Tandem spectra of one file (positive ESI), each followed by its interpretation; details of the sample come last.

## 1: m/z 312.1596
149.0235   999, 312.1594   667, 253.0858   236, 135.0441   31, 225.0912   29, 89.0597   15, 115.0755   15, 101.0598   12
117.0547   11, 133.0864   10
Composition C19H22NO3+; not identified further. (p = 0.98). tR 4.2 min.
Fragment ions: 149.0235 C8H5O3+ | 253.0858 C16H13O3+ (loss of C3H9N) | 312.1594 precursor

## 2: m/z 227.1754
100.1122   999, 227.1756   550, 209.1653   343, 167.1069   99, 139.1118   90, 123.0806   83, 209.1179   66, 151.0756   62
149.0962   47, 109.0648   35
Composition C12H23N2O2+; not identified further. (p = 1.00). tR 4.3 min.
Fragment ions: 100.1122 C6H14N+ | 123.0806 C8H11O+ | 139.1118 C9H15O+ (loss of C3H8N2O) | 149.0962 C10H13O+ (loss of C2H10N2O) | 167.1069 C10H15O2+ (loss of C2H8N2) | 209.1653 C12H21N2O+ (loss of H2O) | 227.1756 precursor

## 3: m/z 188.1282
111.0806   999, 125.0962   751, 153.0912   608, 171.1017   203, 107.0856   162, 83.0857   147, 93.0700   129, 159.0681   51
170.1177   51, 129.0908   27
Composition C9H18NO3+; not identified further. Class: Lactones. (p = 1.00). tR 4.4 min.
Fragment ions: 83.0857 C6H11+ | 93.0700 C7H9+ (loss of C2H9NO3) | 107.0856 C8H11+ (loss of CH7NO3) | 111.0806 C7H11O+ (loss of C2H7NO2) | 125.0962 C8H13O+ (loss of CH5NO2) | 153.0912 C9H13O2+ (loss of H2O + NH3) | 170.1177 C9H16NO2+ (loss of H2O) | 171.1017 C9H15O3+ (loss of NH3)

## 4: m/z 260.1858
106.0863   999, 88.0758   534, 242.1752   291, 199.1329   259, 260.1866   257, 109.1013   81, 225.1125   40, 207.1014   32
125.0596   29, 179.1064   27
Composition C13H26NO4+; not identified further. Class: Fatty Acyls. (p = 1.00). tR 4.4 min.
Fragment ions: 88.0758 C4H10NO+ | 106.0863 C4H12NO2+ | 109.1013 C8H13+ | 199.1329 C11H19O3+ (loss of C2H7NO) | 242.1752 C13H24NO3+ (loss of H2O) | 260.1866 precursor

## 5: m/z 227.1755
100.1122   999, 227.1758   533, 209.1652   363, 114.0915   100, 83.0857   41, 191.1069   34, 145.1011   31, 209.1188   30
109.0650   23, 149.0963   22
Composition C12H23N2O2+; not identified further. (p = 1.00). tR 4.4 min.
Fragment ions: 83.0857 C6H11+ | 100.1122 C6H14N+ | 114.0915 C6H12NO+ | 209.1652 C12H21N2O+ (loss of H2O) | 227.1758 precursor

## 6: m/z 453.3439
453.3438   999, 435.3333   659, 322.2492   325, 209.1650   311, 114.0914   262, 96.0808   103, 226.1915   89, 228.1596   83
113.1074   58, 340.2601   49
Composition C24H45N4O4+; not identified further. Class: Lactams. (p = 0.99). tR 4.4 min.
Fragment ions: 96.0808 C6H10N+ | 113.1074 C6H13N2+ | 114.0914 C6H12NO+ | 209.1650 C12H21N2O+ | 226.1915 C12H24N3O+ | 228.1596 C12H22NO3+ | 322.2492 C18H32N3O2+ | 340.2601 C18H34N3O3+ | 435.3333 C24H43N4O3+ (loss of H2O) | 453.3438 precursor

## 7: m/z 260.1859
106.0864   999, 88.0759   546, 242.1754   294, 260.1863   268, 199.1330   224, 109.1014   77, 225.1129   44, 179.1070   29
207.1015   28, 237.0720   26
Composition C13H26NO4+; not identified further. Class: Fatty Acyls. (p = 1.00). tR 4.5 min.
Fragment ions: 88.0759 C4H10NO+ | 106.0864 C4H12NO2+ | 109.1014 C8H13+ | 199.1330 C11H19O3+ (loss of C2H7NO) | 242.1754 C13H24NO3+ (loss of H2O) | 260.1863 precursor

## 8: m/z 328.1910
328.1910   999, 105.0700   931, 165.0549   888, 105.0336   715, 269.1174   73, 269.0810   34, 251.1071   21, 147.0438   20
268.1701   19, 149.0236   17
Composition C20H26NO3+; not identified further. (p = 0.99). tR 4.5 min.
Fragment ions: 105.0336 C7H5O+ | 105.0700 C8H9+ | 165.0549 C9H9O3+ | 269.1174 C17H17O3+ (loss of C3H9N) | 328.1910 precursor

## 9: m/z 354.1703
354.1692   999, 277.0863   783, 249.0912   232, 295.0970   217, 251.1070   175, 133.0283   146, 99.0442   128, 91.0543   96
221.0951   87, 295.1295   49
Composition C21H24NO4+; not identified further. (p = 1.00). tR 4.5 min.
Fragment ions: 91.0543 C7H7+ | 99.0442 C5H7O2+ | 133.0283 C8H5O2+ | 249.0912 C17H13O2+ | 251.1070 C17H15O2+ | 277.0863 C18H13O3+ (loss of C3H11NO) | 295.0970 C18H15O4+ (loss of C3H9N) | 354.1692 precursor

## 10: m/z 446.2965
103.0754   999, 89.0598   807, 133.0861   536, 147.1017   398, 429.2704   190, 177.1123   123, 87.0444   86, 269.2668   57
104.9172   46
Ion C19H44NO10+, likely [M+NH4]+ of C19H40O10; structure open. Class: Organooxygen compounds. (p = 0.98). tR 4.5 min.
Possible structures for C19H40O10 [M+NH4]+ (probability): nonaethylene glycol monomethyl ether, COCCOCCOCCOCCOCCOCCOCCOCCOCCO, p=0.50 | not listed, p=0.50
Fragment ions: 87.0444 C4H7O2+ | 89.0598 C4H9O2+ | 103.0754 C5H11O2+ | 133.0861 C6H13O3+ | 147.1017 C7H15O3+ | 177.1123 C8H17O4+ | 429.2704 C19H41O10+ (loss of NH3)

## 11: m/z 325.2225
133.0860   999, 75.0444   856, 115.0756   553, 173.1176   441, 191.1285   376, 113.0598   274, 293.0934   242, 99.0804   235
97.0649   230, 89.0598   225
Ion C15H33O7+, likely [M+H]+ of C15H32O7; structure open. (p = 0.95). tR 4.5 min.
Possible structures for C15H32O7 [M+H]+ (probability): CC(O)COCC(COCC(C)OCC(C)O)OCC(C)O, p=0.10 | not listed, p=0.90
Fragment ions: 75.0444 C3H7O2+ | 89.0598 C4H9O2+ | 97.0649 C6H9O+ | 99.0804 C6H11O+ | 113.0598 C6H9O2+ | 115.0756 C6H11O2+ | 133.0860 C6H13O3+ | 173.1176 C9H17O3+ | 191.1285 C9H19O4+

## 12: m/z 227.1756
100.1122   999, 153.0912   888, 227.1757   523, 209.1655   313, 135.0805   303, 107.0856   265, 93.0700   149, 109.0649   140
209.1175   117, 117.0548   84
Composition C12H23N2O2+; not identified further. (p = 0.97). tR 4.5 min.
Fragment ions: 93.0700 C7H9+ | 100.1122 C6H14N+ | 107.0856 C8H11+ | 109.0649 C7H9O+ | 135.0805 C9H11O+ (loss of C3H12N2O) | 153.0912 C9H13O2+ (loss of C3H10N2) | 209.1655 C12H21N2O+ (loss of H2O) | 227.1757 precursor

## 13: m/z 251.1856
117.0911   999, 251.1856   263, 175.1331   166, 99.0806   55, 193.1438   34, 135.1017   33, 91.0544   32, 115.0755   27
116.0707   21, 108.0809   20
Composition C12H27O5+; not identified further. Class: Organooxygen compounds. (p = 1.00). tR 4.6 min.
Fragment ions: 99.0806 C6H11O+ | 117.0911 C6H13O2+ | 175.1331 C9H19O3+ (loss of C3H8O2) | 251.1856 precursor

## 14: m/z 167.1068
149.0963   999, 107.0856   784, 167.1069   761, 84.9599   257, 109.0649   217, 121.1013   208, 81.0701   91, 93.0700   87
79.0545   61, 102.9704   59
Composition C10H15O2+; not identified further. (p = 1.00). tR 4.6 min.
Fragment ions: 79.0545 C6H7+ (loss of C4H8O2) | 81.0701 C6H9+ (loss of C4H6O2) | 93.0700 C7H9+ (loss of C3H6O2) | 107.0856 C8H11+ (loss of C2H4O2) | 109.0649 C7H9O+ (loss of C3H6O) | 121.1013 C9H13+ (loss of CH2O2) | 149.0963 C10H13O+ (loss of H2O) | 167.1069 precursor

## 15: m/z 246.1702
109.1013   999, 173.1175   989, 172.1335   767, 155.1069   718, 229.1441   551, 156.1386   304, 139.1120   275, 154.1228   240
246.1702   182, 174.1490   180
Composition C12H24NO4+; not identified further. (p = 1.00). tR 4.6 min.
Fragment ions: 109.1013 C8H13+ | 139.1120 C9H15O+ | 154.1228 C9H16NO+ (loss of C3H8O3) | 155.1069 C9H15O2+ (loss of C3H9NO2) | 156.1386 C9H18NO+ (loss of C3H6O3) | 172.1335 C9H18NO2+ (loss of C3H6O2) | 173.1175 C9H17O3+ (loss of C3H7NO) | 174.1490 C9H20NO2+ (loss of C3H4O2) | 229.1441 C12H21O4+ (loss of NH3) | 246.1702 precursor

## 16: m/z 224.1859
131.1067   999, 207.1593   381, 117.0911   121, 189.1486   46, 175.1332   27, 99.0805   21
Ion C10H26NO4+, likely [M+NH4]+ of C10H22O4; structure open. Class: Organooxygen compounds. (p = 0.99). tR 4.6 min.
Possible structures for C10H22O4 [M+NH4]+ (probability): COCC(C)OCC(C)OCC(C)O, p=0.08 | 3-[3-(3-methoxypropoxy)propoxy]propan-1-ol, COCCCOCCCOCCCO, p=0.07 | 1-[1-(2-methoxypropoxy)propan-2-yloxy]propan-2-ol, COC(C)COCC(C)OCC(C)O, p=0.07 | 1-[2-(2-methoxypropoxy)propoxy]propan-2-ol, COC(C)COC(C)COCC(C)O, p=0.03 | not listed, p=0.75
Fragment ions: 117.0911 C6H13O2+ | 131.1067 C7H15O2+ (loss of C3H11NO2) | 189.1486 C10H21O3+ (loss of H2O + NH3) | 207.1593 C10H23O4+ (loss of NH3)

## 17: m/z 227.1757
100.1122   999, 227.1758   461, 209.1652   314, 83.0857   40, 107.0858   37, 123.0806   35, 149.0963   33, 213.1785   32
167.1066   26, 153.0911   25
Composition C12H23N2O2+; not identified further. (p = 1.00). tR 4.7 min.
Fragment ions: 83.0857 C6H11+ | 100.1122 C6H14N+ | 209.1652 C12H21N2O+ (loss of H2O) | 227.1758 precursor

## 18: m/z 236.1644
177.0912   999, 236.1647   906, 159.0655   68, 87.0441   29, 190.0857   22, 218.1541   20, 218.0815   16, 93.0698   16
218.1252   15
Composition C14H22NO2+; not identified further. (p = 0.96). tR 4.7 min.
Fragment ions: 177.0912 C11H13O2+ (loss of C3H9N) | 236.1647 precursor

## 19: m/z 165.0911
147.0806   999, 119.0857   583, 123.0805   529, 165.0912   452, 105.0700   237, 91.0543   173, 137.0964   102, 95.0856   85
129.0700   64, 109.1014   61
Composition C10H13O2+; not identified further. (p = 1.00). tR 4.7 min.
Fragment ions: 91.0543 C7H7+ (loss of C3H6O2) | 95.0856 C7H11+ (loss of C3H2O2) | 105.0700 C8H9+ (loss of C2H4O2) | 109.1014 C8H13+ (loss of C2O2) | 119.0857 C9H11+ (loss of CH2O2) | 123.0805 C8H11O+ (loss of C2H2O) | 129.0700 C10H9+ (loss of 2 H2O) | 137.0964 C9H13O+ (loss of CO) | 147.0806 C10H11O+ (loss of H2O) | 165.0912 precursor

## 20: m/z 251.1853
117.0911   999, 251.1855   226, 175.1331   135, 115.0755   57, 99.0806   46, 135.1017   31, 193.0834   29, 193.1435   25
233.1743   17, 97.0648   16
Composition C12H27O5+; not identified further. Class: Organooxygen compounds. (p = 1.00). tR 4.7 min.
Fragment ions: 99.0806 C6H11O+ | 115.0755 C6H11O2+ | 117.0911 C6H13O2+ | 175.1331 C9H19O3+ (loss of C3H8O2) | 251.1855 precursor

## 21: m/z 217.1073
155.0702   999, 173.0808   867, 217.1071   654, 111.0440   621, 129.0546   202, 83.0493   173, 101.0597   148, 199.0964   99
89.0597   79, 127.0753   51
Composition C10H17O5+; not identified further. (p = 0.99). tR 4.7 min.
Fragment ions: 83.0493 C5H7O+ | 89.0597 C4H9O2+ | 101.0597 C5H9O2+ | 111.0440 C6H7O2+ | 127.0753 C7H11O2+ (loss of C3H6O3) | 129.0546 C6H9O3+ (loss of C4H8O2) | 155.0702 C8H11O3+ (loss of C2H6O2) | 173.0808 C8H13O4+ (loss of C2H4O) | 199.0964 C10H15O4+ (loss of H2O) | 217.1071 precursor

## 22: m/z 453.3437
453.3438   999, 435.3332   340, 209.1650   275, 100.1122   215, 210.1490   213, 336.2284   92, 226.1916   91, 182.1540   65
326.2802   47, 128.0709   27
Composition C24H45N4O4+; not identified further. Class: Lactams. (p = 1.00). tR 4.8 min.
Fragment ions: 100.1122 C6H14N+ | 128.0709 C6H10NO2+ | 182.1540 C11H20NO+ | 209.1650 C12H21N2O+ | 210.1490 C12H20NO2+ | 226.1916 C12H24N3O+ | 326.2802 C18H36N3O2+ | 336.2284 C18H30N3O3+ | 435.3332 C24H43N4O3+ (loss of H2O) | 453.3438 precursor

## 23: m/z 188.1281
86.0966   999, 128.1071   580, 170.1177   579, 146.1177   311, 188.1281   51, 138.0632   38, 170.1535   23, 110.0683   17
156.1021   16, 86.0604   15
Ion C9H18NO3+, likely [M+H]+ of C9H17NO3; structure open. Class: Carboxylic acids and derivatives. (p = 0.98). tR 4.8 min.
Fragment ions: 86.0966 C5H12N+ | 128.1071 C7H14NO+ (loss of C2H4O2) | 146.1177 C7H16NO2+ (loss of C2H2O) | 170.1177 C9H16NO2+ (loss of H2O) | 188.1281 precursor

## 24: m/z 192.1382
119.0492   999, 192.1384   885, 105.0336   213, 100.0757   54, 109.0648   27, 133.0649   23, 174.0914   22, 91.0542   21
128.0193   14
Level 2: DEET | C12H17NO | [M+H]+ | CCN(CC)C(=O)c1cccc(C)c1. Class: Benzene and substituted derivatives. tR 4.8 min.
Fragment ions: 91.0542 C7H7+ (*c1cccc(C)c1) | 100.0757 C5H10NO+ (*C(=O)N(CC)CC) | 109.0648 C7H9O+ (loss of C5H9N) | 119.0492 C8H7O+ (*C(=O)c1cccc(C)c1) | 133.0649 C9H9O+ (loss of C3H9N) | 192.1384 precursor

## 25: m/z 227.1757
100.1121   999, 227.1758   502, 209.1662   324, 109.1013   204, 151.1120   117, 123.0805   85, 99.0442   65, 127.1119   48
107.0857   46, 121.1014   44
Composition C12H23N2O2+; not identified further. (p = 0.91). tR 4.8 min.
Fragment ions: 99.0442 C5H7O2+ | 100.1121 C6H14N+ | 107.0857 C8H11+ | 109.1013 C8H13+ | 121.1014 C9H13+ | 123.0805 C8H11O+ | 127.1119 C8H15O+ | 151.1120 C10H15O+ (loss of C2H8N2O) | 227.1758 precursor

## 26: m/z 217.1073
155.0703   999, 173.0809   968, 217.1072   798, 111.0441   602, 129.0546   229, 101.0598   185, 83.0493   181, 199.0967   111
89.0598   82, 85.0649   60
Composition C10H17O5+; not identified further. (p = 0.99). tR 4.8 min.
Fragment ions: 83.0493 C5H7O+ | 85.0649 C5H9O+ | 89.0598 C4H9O2+ | 101.0598 C5H9O2+ | 111.0441 C6H7O2+ | 129.0546 C6H9O3+ (loss of C4H8O2) | 155.0703 C8H11O3+ (loss of C2H6O2) | 173.0809 C8H13O4+ (loss of C2H4O) | 199.0967 C10H15O4+ (loss of H2O) | 217.1072 precursor

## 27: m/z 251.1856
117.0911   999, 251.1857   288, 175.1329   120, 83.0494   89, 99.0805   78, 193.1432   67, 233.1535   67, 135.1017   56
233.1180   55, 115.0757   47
Ion C12H27O5+, likely [M+H]+ of C12H26O5; structure open. Class: Organooxygen compounds. (p = 0.97). tR 4.8 min.
Possible structures for C12H26O5 [M+H]+ (probability): Tetrapropylene glycol, CC(O)COC(C)COC(C)COC(C)CO, p=0.16 | 3-[3-[3-(3-hydroxypropoxy)propoxy]propoxy]propan-1-ol, OCCCOCCCOCCCOCCCO, p=0.07 | CC(O)COC(C)COCC(C)OCC(C)O, p=0.06 | CC(O)COCC(C)OC(C)COCC(C)O, p=0.04 | not listed, p=0.67
Fragment ions: 83.0494 C5H7O+ | 99.0805 C6H11O+ | 115.0757 C6H11O2+ | 117.0911 C6H13O2+ | 135.1017 C6H15O3+ | 175.1329 C9H19O3+ (loss of C3H8O2) | 193.1432 C9H21O4+ (loss of C3H6O) | 251.1857 precursor

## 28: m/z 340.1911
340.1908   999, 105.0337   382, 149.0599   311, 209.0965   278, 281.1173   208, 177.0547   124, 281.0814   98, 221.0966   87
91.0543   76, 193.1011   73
Ion C21H26NO3+, likely [M]+ of C21H26NO3; structure open. (p = 0.92). tR 4.8 min.
Possible structures for C21H26NO3 [M]+ (probability): 2-[2-(3-benzoylphenyl)propanoyloxy]ethyl-trimethylazanium, CC(C(=O)OCC[N+](C)(C)C)c1cccc(C(=O)c2ccccc2)c1, p=0.43 | not listed, p=0.57
Fragment ions: 91.0543 C7H7+ | 105.0337 C7H5O+ | 149.0599 C9H9O2+ | 177.0547 C10H9O3+ | 193.1011 C15H13+ | 209.0965 C15H13O+ | 221.0966 C16H13O+ | 281.1173 C18H17O3+ (loss of C3H9N) | 340.1908 precursor

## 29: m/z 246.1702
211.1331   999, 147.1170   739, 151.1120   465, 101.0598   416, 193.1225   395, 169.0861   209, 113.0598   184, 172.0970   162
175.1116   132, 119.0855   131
Composition C12H24NO4+; not identified further. (p = 1.00). tR 4.9 min.
Fragment ions: 101.0598 C5H9O2+ | 113.0598 C6H9O2+ | 119.0855 C9H11+ | 147.1170 C11H15+ (loss of CH9NO4) | 151.1120 C10H15O+ (loss of C2H9NO3) | 169.0861 C9H13O3+ (loss of C3H11NO) | 172.0970 C8H14NO3+ (loss of C4H10O) | 175.1116 C12H15O+ (loss of H9NO3) | 193.1225 C12H17O2+ (loss of 2 H2O + NH3) | 211.1331 C12H19O3+ (loss of H2O + NH3)

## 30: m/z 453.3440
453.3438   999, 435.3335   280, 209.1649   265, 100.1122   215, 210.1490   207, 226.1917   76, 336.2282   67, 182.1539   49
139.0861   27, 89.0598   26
Composition C24H45N4O4+; not identified further. Class: Lactams. (p = 1.00). tR 4.9 min.
Fragment ions: 100.1122 C6H14N+ | 139.0861 C7H11N2O+ | 182.1539 C11H20NO+ | 209.1649 C12H21N2O+ | 210.1490 C12H20NO2+ | 226.1917 C12H24N3O+ | 336.2282 C18H30N3O3+ | 435.3335 C24H43N4O3+ (loss of H2O) | 453.3438 precursor

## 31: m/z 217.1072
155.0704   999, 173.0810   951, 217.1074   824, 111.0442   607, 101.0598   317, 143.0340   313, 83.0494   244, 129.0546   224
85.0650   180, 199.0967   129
Composition C10H17O5+; not identified further. (p = 0.99). tR 4.9 min.
Fragment ions: 83.0494 C5H7O+ | 85.0650 C5H9O+ | 101.0598 C5H9O2+ | 111.0442 C6H7O2+ | 129.0546 C6H9O3+ (loss of C4H8O2) | 143.0340 C6H7O4+ (loss of C4H10O) | 155.0704 C8H11O3+ (loss of C2H6O2) | 173.0810 C8H13O4+ (loss of C2H4O) | 199.0967 C10H15O4+ (loss of H2O) | 217.1074 precursor

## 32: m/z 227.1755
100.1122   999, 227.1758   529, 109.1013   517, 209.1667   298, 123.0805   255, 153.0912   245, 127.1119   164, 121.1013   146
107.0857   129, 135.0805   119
Best ion formula, uncertain: C12H23N2O2+. (p = 0.67). tR 4.9 min.
Fragment ions: 100.1122 C6H14N+ | 107.0857 C8H11+ | 109.1013 C8H13+ | 121.1013 C9H13+ | 123.0805 C8H11O+ | 127.1119 C8H15O+ | 135.0805 C9H11O+ (loss of C3H12N2O) | 153.0912 C9H13O2+ (loss of C3H10N2) | 227.1758 precursor

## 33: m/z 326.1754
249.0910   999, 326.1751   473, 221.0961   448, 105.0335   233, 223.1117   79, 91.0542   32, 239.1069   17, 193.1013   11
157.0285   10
Composition C20H24NO3+; not identified further. (p = 1.00). tR 4.9 min.
Fragment ions: 105.0335 C7H5O+ | 221.0961 C16H13O+ | 223.1117 C16H15O+ | 249.0910 C17H13O2+ (loss of C3H11NO) | 326.1751 precursor

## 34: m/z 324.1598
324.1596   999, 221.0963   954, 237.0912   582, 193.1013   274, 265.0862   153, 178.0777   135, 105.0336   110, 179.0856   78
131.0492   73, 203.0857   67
Composition C20H22NO3+; not identified further. (p = 1.00). tR 4.9 min.
Fragment ions: 105.0336 C7H5O+ | 131.0492 C9H7O+ | 178.0777 C14H10+• | 179.0856 C14H11+ | 193.1013 C15H13+ | 203.0857 C16H11+ | 221.0963 C16H13O+ | 237.0912 C16H13O2+ (loss of C4H9NO) | 265.0862 C17H13O3+ (loss of C3H9N) | 324.1596 precursor

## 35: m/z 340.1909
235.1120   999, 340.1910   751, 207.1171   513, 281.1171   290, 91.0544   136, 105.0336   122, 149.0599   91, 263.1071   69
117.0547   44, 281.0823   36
Composition C21H26NO3+; not identified further. (p = 1.00). tR 4.9 min.
Fragment ions: 91.0544 C7H7+ | 105.0336 C7H5O+ | 117.0547 C5H9O3+ | 149.0599 C9H9O2+ | 207.1171 C16H15+ | 235.1120 C17H15O+ | 263.1071 C18H15O2+ (loss of C3H11NO) | 281.1171 C18H17O3+ (loss of C3H9N) | 340.1910 precursor

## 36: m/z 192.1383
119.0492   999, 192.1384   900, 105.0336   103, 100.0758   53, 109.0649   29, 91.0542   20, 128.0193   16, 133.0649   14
Composition C12H18NO+; not identified further. Class: Benzene and substituted derivatives. (p = 1.00). tR 5.0 min.
Fragment ions: 100.0758 C5H10NO+ (loss of C7H8) | 105.0336 C7H5O+ (loss of C5H13N) | 119.0492 C8H7O+ (loss of C4H11N) | 192.1384 precursor

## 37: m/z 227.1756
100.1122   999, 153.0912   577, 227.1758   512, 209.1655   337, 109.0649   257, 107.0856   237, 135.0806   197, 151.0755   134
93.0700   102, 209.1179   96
Composition C12H23N2O2+; not identified further. (p = 0.97). tR 5.0 min.
Fragment ions: 93.0700 C7H9+ | 100.1122 C6H14N+ | 107.0856 C8H11+ | 109.0649 C7H9O+ | 135.0806 C9H11O+ (loss of C3H12N2O) | 153.0912 C9H13O2+ (loss of C3H10N2) | 209.1655 C12H21N2O+ (loss of H2O) | 227.1758 precursor

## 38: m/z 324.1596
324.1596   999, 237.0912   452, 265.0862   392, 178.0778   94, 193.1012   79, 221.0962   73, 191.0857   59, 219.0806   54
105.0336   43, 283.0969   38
Composition C20H22NO3+; not identified further. (p = 1.00). tR 5.0 min.
Fragment ions: 105.0336 C7H5O+ | 178.0778 C14H10+• | 191.0857 C15H11+ | 193.1012 C15H13+ | 219.0806 C16H11O+ | 221.0962 C16H13O+ | 237.0912 C16H13O2+ (loss of C4H9NO) | 265.0862 C17H13O3+ (loss of C3H9N) | 324.1596 precursor

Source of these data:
Mass spectrometer: Q Exactive
Run type: blank
Dataset: Moorea2021 Diel PearlJam Recharge
Keywords: Coral reefs, DOM
